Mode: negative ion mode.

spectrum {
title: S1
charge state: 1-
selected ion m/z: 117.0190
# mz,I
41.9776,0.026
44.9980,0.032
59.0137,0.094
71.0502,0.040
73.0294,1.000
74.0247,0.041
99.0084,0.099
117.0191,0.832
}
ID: Composition C4H5O4-; not identified further. Eluted at 120 s. Collision energy 30.
Assigned peaks: m/z 59.0137 C2H3O2-; m/z 73.0294 C3H5O2-; m/z 99.0084 C4H3O3-; m/z 117.0191 precursor

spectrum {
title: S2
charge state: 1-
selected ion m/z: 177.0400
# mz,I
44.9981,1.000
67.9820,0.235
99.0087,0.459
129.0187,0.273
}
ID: Composition C6H9O6-; not identified further. Eluted at 117 s. Collision energy 30.
Assigned peaks: m/z 44.9981 CHO2-; m/z 99.0087 C4H3O3-; m/z 129.0187 C5H5O4-

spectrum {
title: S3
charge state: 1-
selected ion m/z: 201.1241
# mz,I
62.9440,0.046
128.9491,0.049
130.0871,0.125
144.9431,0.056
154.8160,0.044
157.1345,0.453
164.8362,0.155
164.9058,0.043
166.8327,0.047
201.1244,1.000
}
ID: Likely formula C9H18N2O3 ([M-H]-, ion C9H17N2O3-). Class: Carboxylic acids and derivatives. Eluted at 119 s. Collision energy 30.
Candidates for C9H18N2O3 [M-H]-, with the chance of each: 13% Ala-Ile, CCC(C)C(NC(=O)C(C)N)C(=O)O; 11% Ala-Leu, CC(C)CC(NC(=O)C(C)N)C(=O)O; 76% something else
Assigned peaks: m/z 130.0871 C6H12NO2-; m/z 157.1345 C8H17N2O-; m/z 201.1244 precursor

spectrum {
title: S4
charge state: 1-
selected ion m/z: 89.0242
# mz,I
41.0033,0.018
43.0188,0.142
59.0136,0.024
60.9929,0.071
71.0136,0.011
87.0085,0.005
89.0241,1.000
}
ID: Composition C3H5O3-; not identified further. May be an in-source fragment. Eluted at 117 s. Collision energy 30.
Assigned peaks: m/z 41.0033 C2HO-; m/z 43.0188 C2H3O-; m/z 59.0136 C2H3O2-; m/z 60.9929 CHO3-; m/z 71.0136 C3H3O2-; m/z 89.0241 precursor

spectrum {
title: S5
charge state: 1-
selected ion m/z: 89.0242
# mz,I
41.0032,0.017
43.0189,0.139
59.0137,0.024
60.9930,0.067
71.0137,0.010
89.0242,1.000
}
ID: Composition C3H5O3-; not identified further. May be an in-source fragment. Eluted at 121 s. Collision energy 30.
Assigned peaks: m/z 41.0032 C2HO-; m/z 43.0189 C2H3O-; m/z 59.0137 C2H3O2-; m/z 60.9930 CHO3-; m/z 71.0137 C3H3O2-; m/z 89.0242 precursor

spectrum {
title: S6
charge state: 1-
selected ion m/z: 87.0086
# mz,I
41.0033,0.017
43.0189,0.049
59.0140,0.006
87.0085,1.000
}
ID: Composition C3H3O3-; not identified further. Eluted at 120 s. Collision energy 30.
Assigned peaks: m/z 41.0033 C2HO-; m/z 43.0189 C2H3O-; m/z 59.0140 C2H3O2-; m/z 87.0085 precursor

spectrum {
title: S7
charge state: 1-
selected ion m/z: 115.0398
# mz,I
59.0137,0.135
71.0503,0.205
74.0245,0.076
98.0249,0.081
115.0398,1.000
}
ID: Likely formula C5H8O3 ([M-H]-, ion C5H7O3-). Eluted at 118 s. Collision energy 30.
Candidates for C5H8O3 [M-H]-, with the chance of each: 21% 5-oxopentanoate, O=CCCCC(=O)O; 9% 3-hydroxypent-3-enoic acid, CC=C(O)CC(=O)O; 3% 4-hydroxypent-2-enoic acid, CC(O)C=CC(=O)O; 67% something else
Assigned peaks: m/z 59.0137 C2H3O2-; m/z 71.0503 C4H7O-; m/z 115.0398 precursor

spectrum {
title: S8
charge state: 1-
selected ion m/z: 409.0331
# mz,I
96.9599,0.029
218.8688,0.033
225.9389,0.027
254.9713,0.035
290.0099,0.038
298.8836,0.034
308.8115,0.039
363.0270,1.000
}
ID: Not annotated. Eluted at 122 s. Collision energy 30.

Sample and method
Organism: Mus musculus
Mass spectrometer: Thermo Orbitrap Exploris 120
Sample: time: 8 weeks; material: ileal contents; dose: 12 mg/kg; treatment: sodium fluoride (gavage); strain: C57BL/6J; extract: 80% methanol-water
Data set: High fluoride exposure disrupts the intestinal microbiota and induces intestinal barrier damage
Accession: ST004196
